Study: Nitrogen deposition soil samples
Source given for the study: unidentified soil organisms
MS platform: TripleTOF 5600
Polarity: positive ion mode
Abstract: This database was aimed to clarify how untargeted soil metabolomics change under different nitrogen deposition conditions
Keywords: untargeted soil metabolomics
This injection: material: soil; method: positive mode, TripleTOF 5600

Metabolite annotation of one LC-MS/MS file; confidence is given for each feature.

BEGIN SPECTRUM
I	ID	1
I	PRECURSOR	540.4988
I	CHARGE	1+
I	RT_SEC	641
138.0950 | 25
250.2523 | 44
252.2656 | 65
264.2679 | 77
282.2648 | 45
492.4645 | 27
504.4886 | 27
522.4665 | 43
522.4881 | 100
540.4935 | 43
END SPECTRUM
Ion formula C33H66NO4+; adduct and structure open. Estimated probability 0.99.
Peak assignments: 250.2523 C17H32N+; 264.2679 C18H34N+; 522.4881 C33H64NO3+ loss of H2O; 540.4935 precursor

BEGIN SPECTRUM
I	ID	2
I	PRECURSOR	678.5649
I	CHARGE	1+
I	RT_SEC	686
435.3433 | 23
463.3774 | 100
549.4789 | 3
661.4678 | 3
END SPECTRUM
Level 3: TG 38:3 | C41H72O6 | [M+NH4]+.
Peak assignments: 463.3774 C29H51O4+

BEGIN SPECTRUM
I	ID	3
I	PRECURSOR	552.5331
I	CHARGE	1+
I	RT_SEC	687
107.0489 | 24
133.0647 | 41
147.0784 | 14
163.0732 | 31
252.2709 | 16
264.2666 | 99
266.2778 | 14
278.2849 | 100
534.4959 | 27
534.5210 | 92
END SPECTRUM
Lipid: Cer 35:1;O2 (C35H69NO3, [M+H]+).
Peak assignments: 107.0489 C7H7O+; 133.0647 C9H9O+; 264.2666 C18H34N+; 278.2849 C19H36N+; 534.5210 C35H68NO2+ loss of H2O

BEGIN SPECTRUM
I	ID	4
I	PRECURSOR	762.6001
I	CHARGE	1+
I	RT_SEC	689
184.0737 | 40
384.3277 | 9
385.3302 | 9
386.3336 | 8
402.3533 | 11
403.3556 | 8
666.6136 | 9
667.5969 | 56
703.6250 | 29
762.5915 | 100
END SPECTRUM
phosphatidylcholine; PC 34:0; C42H84NO8P; [M+H]+.
Peak assignments: 184.0737 C5H15NO4P+; 384.3277 C26H42NO+; 385.3302 C23H45O4+; 403.3556 C27H47O2+; 762.5915 precursor

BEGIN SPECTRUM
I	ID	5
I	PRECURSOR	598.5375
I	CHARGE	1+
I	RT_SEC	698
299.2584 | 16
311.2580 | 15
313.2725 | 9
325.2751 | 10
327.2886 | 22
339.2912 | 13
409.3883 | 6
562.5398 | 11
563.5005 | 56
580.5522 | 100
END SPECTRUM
Lipid: DG 33:1 (C36H68O5, [M+NH4]+).
Peak assignments: 299.2584 C18H35O3+; 311.2580 C19H35O3+; 313.2725 C19H37O3+; 325.2751 C20H37O3+; 327.2886 C20H39O3+; 339.2912 C21H39O3+; 563.5005 C36H67O4+ loss of H2O + NH3

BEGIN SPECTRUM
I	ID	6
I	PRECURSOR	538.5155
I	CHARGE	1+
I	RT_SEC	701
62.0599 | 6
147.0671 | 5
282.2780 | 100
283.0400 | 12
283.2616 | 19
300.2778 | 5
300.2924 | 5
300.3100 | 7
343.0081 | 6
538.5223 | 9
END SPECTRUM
Likely formula C34H67NO3 ([M+H]+, ion C34H68NO3+). Estimated probability 0.95.
Chance of each structure for C34H67NO3 [M+H]+: 50% 2-(hexadecanoylamino)ethyl hexadecanoate, CCCCCCCCCCCCCCCC(=O)NCCOC(=O)CCCCCCCCCCCCCCC; 3% CCCCCCCCCCCCCCCC(=O)NCCCCCCCCCCCCCCCCCC(=O)O (in silico); 47% none of these
Peak assignments: 62.0599 C2H8NO+; 282.2780 C18H36NO+; 283.2616 C18H35O2+; 538.5223 precursor

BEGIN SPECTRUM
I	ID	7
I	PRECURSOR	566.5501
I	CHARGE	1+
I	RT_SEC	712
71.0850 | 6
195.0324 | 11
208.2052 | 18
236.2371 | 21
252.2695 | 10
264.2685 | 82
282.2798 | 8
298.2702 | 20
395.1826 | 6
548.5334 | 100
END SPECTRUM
ceramide; Cer 18:1;O2/18:0; C36H71NO3; [M+H]+.
Peak assignments: 71.0850 C5H11+; 208.2052 C14H26N+; 236.2371 C16H30N+; 252.2695 C17H34N+; 264.2685 C18H34N+; 282.2798 C18H36NO+

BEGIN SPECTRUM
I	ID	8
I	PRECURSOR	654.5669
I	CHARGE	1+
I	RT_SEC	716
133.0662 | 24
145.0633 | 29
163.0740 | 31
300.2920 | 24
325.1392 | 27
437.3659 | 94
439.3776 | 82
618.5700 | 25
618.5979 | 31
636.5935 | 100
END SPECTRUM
Formula only (level 4): ion C39H76NO6+; adduct uncertain.
Peak assignments: 439.3776 C27H51O4+

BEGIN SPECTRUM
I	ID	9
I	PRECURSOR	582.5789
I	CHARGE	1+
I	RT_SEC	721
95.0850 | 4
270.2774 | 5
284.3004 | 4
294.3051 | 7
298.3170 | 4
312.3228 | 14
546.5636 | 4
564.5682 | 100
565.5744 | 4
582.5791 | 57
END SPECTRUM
Likely formula C37H75NO3 ([M+H]+, ion C37H76NO3+). Estimated probability 0.97.
Peak assignments: 95.0850 C7H11+; 270.2774 C17H36NO+; 564.5682 C37H74NO2+ loss of H2O; 582.5791 precursor

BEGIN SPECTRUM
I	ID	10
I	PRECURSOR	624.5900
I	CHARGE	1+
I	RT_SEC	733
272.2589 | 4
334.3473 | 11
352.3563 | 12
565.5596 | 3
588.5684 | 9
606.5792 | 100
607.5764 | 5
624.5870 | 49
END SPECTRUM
Ion formula C39H78NO4+; adduct and structure open. Estimated probability 1.00.
Peak assignments: 272.2589 C16H34NO2+; 334.3473 C23H44N+; 352.3563 C23H46NO+; 588.5684 C39H74NO2+ loss of 2 H2O; 606.5792 C39H76NO3+ loss of H2O; 624.5870 precursor

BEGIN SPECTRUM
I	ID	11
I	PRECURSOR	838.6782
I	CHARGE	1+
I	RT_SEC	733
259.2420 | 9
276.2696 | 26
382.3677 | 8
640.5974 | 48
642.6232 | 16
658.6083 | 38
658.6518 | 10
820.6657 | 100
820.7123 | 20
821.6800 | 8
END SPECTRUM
Likely formula C49H91NO9 ([M+H]+, ion C49H92NO9+). Estimated probability 0.94.
Peak assignments: 259.2420 C19H31+; 276.2696 C19H34N+; 382.3677 C24H48NO2+; 658.6518 C44H84NO2+; 820.6657 C49H90NO8+ loss of H2O

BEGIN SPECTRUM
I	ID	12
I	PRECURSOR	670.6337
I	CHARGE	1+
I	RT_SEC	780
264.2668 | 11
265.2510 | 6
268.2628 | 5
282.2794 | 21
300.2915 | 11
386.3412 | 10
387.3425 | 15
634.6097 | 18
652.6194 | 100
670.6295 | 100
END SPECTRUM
Likely formula C41H83NO5 ([M+H]+, ion C41H84NO5+). Estimated probability 0.96.
Peak assignments: 264.2668 C18H34N+; 265.2510 C18H33O+; 268.2628 C17H34NO+; 282.2794 C18H36NO+; 300.2915 C18H38NO2+; 634.6097 C41H80NO3+ loss of 2 H2O; 652.6194 C41H82NO4+ loss of H2O; 670.6295 precursor
